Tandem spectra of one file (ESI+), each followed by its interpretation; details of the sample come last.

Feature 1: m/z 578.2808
201.1275=999 = C14H17O+|143.0857=942 = C11H11+|95.0493=742 = C6H7O+|159.1170=379 = C12H15+|183.1170=262 = C14H15+|117.0698=250 = C9H9+|131.0855=231 = C10H11+|83.0494=220 = C5H7O+|81.0700=212 = C6H9+|261.1484=199 = C16H21O3+
ID: Ion C26H44NO13+, likely [M+NH4]+ of C26H40O13; structure open. Estimated probability 0.93. Elutes at 4.8 min.

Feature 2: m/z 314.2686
60.0449=999 = C2H6NO+|142.1229=741 = C8H16NO+|314.2692=688 = C18H36NO3+ (precursor)|228.1593=390 = C12H22NO3+ loss of C6H14|296.2220=334|278.2116=321|114.1280=285 = C7H16N+|296.2584=251 = C18H34NO2+ loss of H2O|95.0855=243 = C7H11+|286.2381=216 = C16H32NO3+ loss of C2H4
ID: Composition C18H36NO3+; not identified further. Estimated probability 1.00. Elutes at 4.6 min.

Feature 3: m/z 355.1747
117.0700=999 = C9H9+|235.1329=691 = C14H19O3+|175.1119=657 = C12H15O+|133.1012=594 = C10H13+|95.0494=593 = C6H7O+|131.0858=526 = C10H11+|91.0543=384 = C7H7+|157.1012=323 = C12H13+|105.0701=317 = C8H9+|129.0700=304 = C10H9+
ID: Ion C18H27O7+, likely [M+H]+ of C18H26O7; structure open. Estimated probability 0.96. Elutes at 4.5 min.

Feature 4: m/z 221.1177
221.1169=999 = C13H17O3+ (precursor)|157.1013=656 = C12H13+ loss of CH2O2 + H2O|151.0393=588 = C8H7O3+ loss of C5H10|119.0856=515 = C9H11+|175.1118=471 = C12H15O+ loss of CH2O2|86.0602=454|147.1169=433 = C11H15+ loss of C2H2O3|105.0700=433 = C8H9+|135.0804=416 = C9H11O+ loss of C4H6O2|95.0491=394 = C6H7O+
ID: Composition C13H17O3+; not identified further. Estimated probability 1.00. Elutes at 4.5 min.

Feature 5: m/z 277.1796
277.1807=999 = C17H25O3+ (precursor)|259.1693=248 = C17H23O2+ loss of H2O|93.0699=192 = C7H9+|107.0856=147 = C8H11+|135.1168=141 = C10H15+|81.0700=138 = C6H9+|121.1012=137|95.0855=132 = C7H11+|133.1011=103 = C10H13+|79.0544=102 = C6H7+
ID: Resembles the [M+H-2H2O]+ spectrum of FA 18:2;O3 (m/z 293.2111); the precursor differs by -CH4. (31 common, 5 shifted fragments) Ion formula C17H25O3+. The formula is firmer than the structure. Elutes at 4.8 min.

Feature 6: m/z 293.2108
293.2112=999 = C18H29O3+ (precursor)|275.2003=605 = C18H27O2+ loss of H2O|151.1119=338 = C10H15O+|149.0963=327 = C10H13O+|71.0858=302 = C5H11+|95.0856=280 = C7H11+|99.0805=275 = C6H11O+|93.0699=264 = C7H9+|95.0491=245 = C6H7O+|177.1275=227 = C12H17O+
ID: Composition C18H29O3+; not identified further. Class: Fatty Acyls. Estimated probability 1.00. Elutes at 4.8 min.

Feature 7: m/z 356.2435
356.2436=999 = C19H34NO5+ (precursor)|328.2482=462 = C18H34NO4+ loss of CO|338.2325=427 = C19H32NO4+ loss of H2O|184.1333=245 = C10H18NO2+|320.2224=118 = C19H30NO3+ loss of 2 H2O|310.2374=116 = C18H32NO3+ loss of CH2O2|109.1014=81 = C8H13+|292.2269=73 = C18H30NO2+ loss of CH2O2 + H2O|81.0701=68 = C6H9+|166.1232=61 = C10H16NO+
ID: Composition C19H34NO5+; not identified further. Estimated probability 0.98. Elutes at 4.7 min.

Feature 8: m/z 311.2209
293.2108=999 = C18H29O3+ loss of H2O|163.1119=668 = C11H15O+|83.0857=422 = C6H11+|125.0961=412 = C8H13O+|71.0859=410 = C5H11+|311.2198=402 = C18H31O4+ (precursor)|97.1012=372 = C7H13+|95.0492=362 = C6H7O+|99.0805=352 = C6H11O+|81.0701=336 = C6H9+
ID: Composition C18H31O4+; not identified further. Estimated probability 1.00. Elutes at 4.6 min.

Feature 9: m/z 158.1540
158.1541=999 = C9H20NO+ (precursor)|102.0914=374 = C5H12NO+ loss of C4H8|57.0704=102 = C4H9+|88.0758=78 = C4H10NO+ loss of C5H10|131.0857=48|125.0025=39|142.0777=22|74.0602=20 = C3H8NO+ loss of C6H12|116.1069=16 = C6H14NO+ loss of C3H6|117.0699=16
ID: Ion C9H20NO+, likely [M+H]+ of C9H19NO; structure open. Estimated probability 0.95. Elutes at 4.6 min.

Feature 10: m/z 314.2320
314.2326=999 = C17H32NO4+ (precursor)|142.1228=309 = C8H16NO+|296.2218=145 = C17H30NO3+ loss of H2O|278.2115=139 = C17H28NO2+ loss of 2 H2O|286.2373=95 = C16H32NO3+ loss of CO|284.2215=81 = C16H30NO3+ loss of CH2O|114.1278=78 = C7H16N+|109.1010=52 = C8H13+|154.1225=48 = C9H16NO+|125.0964=42 = C8H13O+
ID: Composition C17H32NO4+; not identified further. Estimated probability 0.97. Elutes at 4.6 min.

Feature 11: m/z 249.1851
249.1853=999 = C16H25O2+ (precursor)|121.1012=791|93.0699=516 = C7H9+|107.0857=463 = C8H11+|135.1170=436 = C10H15+|81.0700=333 = C6H9+|163.1118=267 = C11H15O+ loss of C5H10O|95.0856=262 = C7H11+|67.0546=258 = C5H7+|79.0544=249 = C6H7+
ID: Composition C16H25O2+; not identified further. Estimated probability 1.00. Elutes at 4.8 min.

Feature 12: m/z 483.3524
59.0496=999 = C3H7O+|117.0911=246 = C6H13O2+|123.0418=182|57.0340=101 = C3H5O+|175.1332=60 = C9H19O3+|115.0757=40 = C6H11O2+|104.1070=33|119.0856=27|107.0858=26|184.0738=26
ID: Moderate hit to PPG (8), C(OC(C)COC(C)COC(C)COC(C)COC(C)COC(C)CO)C(C)OCC(C)O; C24H50O9 as [M+H]+. The formula is firmer than the structure. Belongs to Organic oxygen compounds / Organooxygen compounds. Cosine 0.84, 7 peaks. Elutes at 4.6 min.

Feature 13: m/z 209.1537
209.1528=999 = C13H21O2+ (precursor)|123.0806=979 = C8H11O+ loss of C5H10O|151.1120=936 = C10H15O+ loss of C3H6O|93.0699=727 = C7H9+|107.0856=699 = C8H11+|149.0962=614 = C10H13O+ loss of C3H8O|95.0857=587 = C7H11+|81.0701=535 = C6H9+|121.1013=527|133.1015=509 = C10H13+ loss of C3H8O2
ID: Composition C13H21O2+; not identified further. Estimated probability 1.00. Elutes at 4.8 min.

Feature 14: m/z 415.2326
125.0962=999 = C8H13O+|97.1012=887 = C7H13+|189.1122=588 = C9H17O4+|83.0857=257 = C6H11+|227.1280=251 = C12H19O4+|415.2332=241 = C21H35O8+ (precursor)|107.0856=218 = C8H11+|55.0547=194 = C4H7+|171.1016=134 = C9H15O3+|135.0805=94 = C9H11O+
ID: Composition C21H35O8+; not identified further. Estimated probability 0.94. Elutes at 4.5 min.

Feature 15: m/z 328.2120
328.2118=999 = C17H30NO5+ (precursor)|156.1021=859 = C8H14NO2+|284.2220=739 = C16H30NO3+ loss of CO2|138.0914=422 = C8H12NO+|172.1334=404 = C9H18NO2+|137.0962=383 = C9H13O+|266.2118=285 = C16H28NO2+ loss of CH2O3|154.1225=257 = C9H16NO+|95.0855=238 = C7H11+|310.2021=210 = C17H28NO4+ loss of H2O
ID: Composition C17H30NO5+; not identified further. Estimated probability 0.99. Elutes at 4.5 min.

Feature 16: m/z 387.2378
125.0961=999 = C8H13O+|97.1012=941 = C7H13+|189.1122=571 = C9H17O4+|55.0547=358 = C4H7+|83.0857=311 = C6H11+|107.0856=297 = C8H11+|387.2379=258 = C20H35O7+ (precursor)|79.0544=217 = C6H7+|67.0546=125 = C5H7+|81.0700=119 = C6H9+
ID: Composition C20H35O7+; not identified further. Estimated probability 1.00. Elutes at 4.4 min.

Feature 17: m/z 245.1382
125.0962=999 = C8H13O+|97.1013=910 = C7H13+|189.1123=705 = C9H17O4+ loss of C3H4O|245.1380=478 = C12H21O5+ (precursor)|83.0857=276 = C6H11+|55.0547=226 = C4H7+|107.0856=225 = C8H11+|57.0340=178 = C3H5O+|67.0546=136 = C5H7+|171.1017=133 = C9H15O3+ loss of C3H6O2
ID: Level 3: related to the [M+H]+ ion of Diethyl 2-methyl-3-oxosuccinate, CCOC(=O)C(=O)C(C)C(=O)OCC, with +C3H6 (+42.0470 Da). (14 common, 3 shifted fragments) So [M+H]+ of C12H20O5. The link is tentative. Elutes at 4.5 min.

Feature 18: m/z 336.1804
336.1815=999 = C18H26NO5+ (precursor)|133.0285=470 = C8H5O2+|165.0783=191 = C9H11NO2+•|318.1704=176 = C18H24NO4+ loss of H2O|172.1333=173 = C9H18NO2+|165.0552=157 = C9H9O3+|154.1228=136 = C9H16NO+|137.0598=94 = C8H9O2+|164.0706=63 = C9H10NO2+|109.1015=47 = C8H13+
ID: Ion C18H26NO5+, likely [M+H]+ of C18H25NO5; structure open. Estimated probability 0.79. Elutes at 4.4 min.

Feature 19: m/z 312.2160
140.1071=999 = C8H14NO+|312.2169=660 = C17H30NO4+ (precursor)|98.0965=491 = C6H12N+|122.0966=257 = C8H12N+|123.0805=247 = C8H11O+|95.0856=235 = C7H11+|81.0701=222 = C6H9+|141.0910=167 = C8H13O2+|125.0962=149 = C8H13O+|96.0808=139 = C6H10N+
ID: Composition C17H30NO4+; not identified further. Estimated probability 0.99. Elutes at 4.4 min.

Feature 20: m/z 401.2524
97.1013=999 = C7H13+|125.0962=900 = C8H13O+|83.0858=834 = C6H11+|139.1118=757 = C9H15O+|55.0548=600 = C4H7+|121.1014=588|203.1279=585 = C10H19O4+|69.0702=506 = C5H9+|81.0701=473 = C6H9+|107.0857=462 = C8H11+
ID: Ion C21H37O7+, likely [M+H]+ of C21H36O7; structure open. Estimated probability 0.78. Elutes at 4.7 min.
Candidates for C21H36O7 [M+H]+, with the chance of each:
  Bonactin, CCC(O)CC1CCC(C(C)C(=O)OC(C)CC2CCC(C(C)C(=O)O)O2)O1: 10%
  none of these: 90%

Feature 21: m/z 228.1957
95.0856=999 = C7H11+|109.1013=932 = C8H13+|97.1013=593 = C7H13+|81.0700=592 = C6H9+|67.0546=566 = C5H7+|175.1483=526 = C13H19+ loss of 2 H2O + NH3|83.0857=488 = C6H11+|125.0962=486 = C8H13O+|55.0548=336 = C4H7+|69.0703=259 = C5H9+
ID: Composition C13H26NO2+; not identified further. Class: Fatty Acyls. Estimated probability 1.00. Elutes at 4.7 min.

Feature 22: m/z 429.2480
133.0649=999 = C9H9O+|125.0962=150 = C8H13O+|97.1013=141 = C7H13+|139.1118=108 = C9H15O+|121.1013=96|203.1277=77 = C10H19O4+|429.2455=69 = C22H37O8+ (precursor)|189.1124=67 = C9H17O4+|81.0702=61 = C6H9+|83.0857=58 = C6H11+
ID: The ion is best explained as C22H37O8+. Elutes at 4.8 min.

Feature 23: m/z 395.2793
125.0961=999 = C8H13O+|127.1119=280 = C8H15O+|107.0856=235 = C8H11+|165.1277=223 = C11H17O+|109.1011=209 = C8H13+|69.0339=204 = C4H5O+|189.1275=178 = C13H17O+|71.0496=166 = C4H7O+|155.1066=158 = C9H15O2+|123.0805=156 = C8H11O+
ID: Composition C23H39O5+; not identified further. Estimated probability 0.98. Elutes at 4.7 min.

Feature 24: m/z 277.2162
277.2164=999 = C18H29O2+ (precursor)|107.0856=499 = C8H11+|93.0700=491 = C7H9+|121.1013=405|149.1327=400 = C11H17+|135.1168=367 = C10H15+|95.0856=354 = C7H11+|81.0701=307 = C6H9+|133.1014=232 = C10H13+|79.0545=231 = C6H7+
ID: Composition C18H29O2+; not identified further. Class: Prenol lipids. Estimated probability 1.00. Elutes at 4.6 min.

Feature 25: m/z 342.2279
342.2282=999 = C18H32NO5+ (precursor)|314.2316=376 = C17H32NO4+ loss of CO|324.2165=325 = C18H30NO4+ loss of H2O|245.0701=240|81.0699=238 = C6H9+|301.0959=216|95.0857=183 = C7H11+|109.1010=174 = C8H13+|55.0548=162 = C4H7+|107.0856=146 = C8H11+
ID: Composition C18H32NO5+; not identified further. Estimated probability 0.93. Elutes at 4.4 min.

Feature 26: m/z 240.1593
222.1491=999 = C13H20NO2+ loss of H2O|154.1227=642 = C9H16NO+ loss of C4H6O2|240.1596=451 = C13H22NO3+ (precursor)|194.1539=330 = C12H20NO+ loss of CH2O2|87.0442=163 = C4H7O2+|86.0602=162 = C4H8NO+|166.0869=136 = C9H12NO2+ loss of C4H10O|84.0445=107 = C4H6NO+|109.1012=105 = C8H13+|98.0601=80 = C5H8NO+
ID: Ion C13H22NO3+, likely [M+H]+ of C13H21NO3; structure open. Estimated probability 0.80. Elutes at 4.5 min.

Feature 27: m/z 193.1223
81.0337=999 = C5H5O+|193.1224=547 = C12H17O2+ (precursor)|95.0492=433 = C6H7O+ loss of C6H10O|133.1012=410 = C10H13+ loss of C2H4O2|105.0700=291 = C8H9+ loss of C4H8O2|119.0856=243 = C9H11+ loss of C3H6O2|81.0701=232 = C6H9+|175.1482=230|91.0543=215 = C7H7+|147.1169=200 = C11H15+ loss of CH2O2
ID: Composition C12H17O2+; not identified further. Estimated probability 1.00. Elutes at 4.7 min.

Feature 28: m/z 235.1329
175.1119=999 = C12H15O+ loss of C2H4O2|133.1013=872 = C10H13+|235.1330=715 = C14H19O3+ (precursor)|105.0700=713 = C8H9+|142.0779=706 = C11H10+•|91.0543=569 = C7H7+|131.0857=562 = C10H11+|129.0701=422 = C10H9+|117.0699=418 = C9H9+|119.0856=395 = C9H11+
ID: Composition C14H19O3+; not identified further. Estimated probability 1.00. Elutes at 4.5 min.

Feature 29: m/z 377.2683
125.0963=999 = C8H13O+|127.1118=697 = C8H15O+|107.0856=472 = C8H11+|155.1068=455 = C9H15O2+|189.1273=336 = C13H17O+|165.1275=327 = C11H17O+|133.1011=316 = C10H13+|119.0856=291 = C9H11+|71.0496=289 = C4H7O+|121.1013=277
ID: Level 4: C23H37O4+. Elutes at 4.8 min.

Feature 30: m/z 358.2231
95.0856=999 = C7H11+|140.1071=946 = C8H14NO+|358.2245=919 = C18H32NO6+ (precursor)|172.1334=811 = C9H18NO2+|154.1229=669 = C9H16NO+|168.1020=629 = C9H14NO2+|125.0961=533 = C8H13O+|97.1012=440 = C7H13+|107.0856=438 = C8H11+|109.1016=393 = C8H13+
ID: Ion C18H32NO6+; neutral C18H31NO6, RDBE 4; structure open. Elutes at 4.4 min.

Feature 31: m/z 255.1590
195.1382=999 = C12H19O2+ loss of C2H4O2|109.1013=184 = C8H13+|139.0754=143 = C8H11O2+|151.1482=129 = C11H19+|149.1327=122 = C11H17+|57.0704=98 = C4H9+|167.1432=82 = C11H19O+ loss of C3H4O3|137.0962=81 = C9H13O+|255.1579=66 = C14H23O4+ (precursor)|95.0856=61 = C7H11+
ID: Composition C14H23O4+; not identified further. Estimated probability 0.99. Elutes at 4.8 min.

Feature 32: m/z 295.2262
277.2159=999 = C18H29O2+ loss of H2O|295.2265=703 = C18H31O3+ (precursor)|111.0805=673 = C7H11O+|81.0701=558 = C6H9+|95.0855=492 = C7H11+|67.0546=468 = C5H7+|93.0699=457 = C7H9+|165.1276=398 = C11H17O+|55.0184=337 = C3H3O+|107.0856=336 = C8H11+
ID: Composition C18H31O3+; not identified further. Estimated probability 1.00. Elutes at 4.4 min.

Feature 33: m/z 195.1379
81.0701=999 = C6H9+|135.1169=825 = C10H15+ loss of C2H4O2|93.0699=724 = C7H9+|195.1378=580 = C12H19O2+ (precursor)|95.0855=500 = C7H11+|133.1012=403 = C10H13+ loss of C2H6O2|177.1275=393 = C12H17O+ loss of H2O|67.0546=387 = C5H7+|149.1326=380 = C11H17+ loss of CH2O2|107.0856=365 = C8H11+ loss of C4H8O2
ID: Composition C12H19O2+; not identified further. Estimated probability 1.00. Elutes at 4.4 min.

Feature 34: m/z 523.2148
523.2131=999 = C24H36NaO11+ (precursor)|117.0699=778 = C9H9+|463.1947=697 = C22H32NaO9+ loss of C2H4O2|403.1732=354 = C20H28NaO7+|143.0859=327 = C11H11+|201.1275=273 = C14H17O+|123.0417=221 = C5H8NaO2+|343.1516=173 = C18H24NaO5+|131.0857=157 = C10H11+|95.0493=152 = C6H7O+
ID: Ion C24H36NaO11+, likely [M+Na]+ of C24H36O11; structure open. Estimated probability 0.96. Elutes at 4.7 min.

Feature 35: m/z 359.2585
189.1277=999 = C13H17O+|107.0857=450 = C8H11+|125.0961=443 = C8H13O+|95.0855=421 = C7H11+|119.0857=386 = C9H11+|83.0857=350 = C6H11+|127.1119=329 = C8H15O+|71.0494=316 = C4H7O+|81.0701=310 = C6H9+|188.0707=305
ID: Ion formula probably C23H35O3+. Estimated probability 0.78. Elutes at 4.9 min.

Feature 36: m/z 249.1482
249.1474=999 = C15H21O3+ (precursor)|163.1123=427 = C11H15O+ loss of C4H6O2|227.0600=345|189.1279=330 = C13H17O+ loss of C2H4O2|107.0857=314 = C8H11+|121.1013=301|93.0699=290 = C7H9+|119.0854=275 = C9H11+|231.1743=274|121.0648=272 = C8H9O+
ID: Composition C15H21O3+; not identified further. Estimated probability 1.00. Elutes at 4.5 min.

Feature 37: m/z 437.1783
377.1575=999 = C18H26NaO7+ loss of C2H4O2|437.1732=502|117.0699=403 = C9H9+|317.1365=287 = C16H22NaO5+|175.1118=257 = C12H15O+|133.1012=226 = C10H13+|131.0859=200 = C10H11+|105.0699=154 = C8H9+|265.1920=149|107.0856=133 = C8H11+
ID: Ion C20H30NaO9+, likely [M+Na]+ of C20H30O9; structure open. Estimated probability 0.96. Elutes at 4.4 min.

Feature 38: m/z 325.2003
325.2011=999 = C18H29O5+ (precursor)|95.0856=591 = C7H11+|137.0962=537 = C9H13O+|97.0651=411 = C6H9O+|81.0702=393 = C6H9+|307.1889=359|123.0808=347 = C8H11O+|155.1067=345 = C9H15O2+|109.1012=343 = C8H13+|107.0858=320 = C8H11+
ID: Composition C18H29O5+; not identified further. Estimated probability 0.97. Elutes at 4.5 min.
Candidates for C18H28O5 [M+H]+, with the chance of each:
  Hymeglusin, CC(=CC(=O)O)C=C(C)CC(C)CCCCC1OC(=O)C1CO: 28%
  none of these: 72%

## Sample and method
Species: Homo sapiens
MS platform: Q Exactive
Swab type: S3
Material: feces
Extract: 90% ethanol
Method: C18 RP-UHPLC Q Exactive positive
Data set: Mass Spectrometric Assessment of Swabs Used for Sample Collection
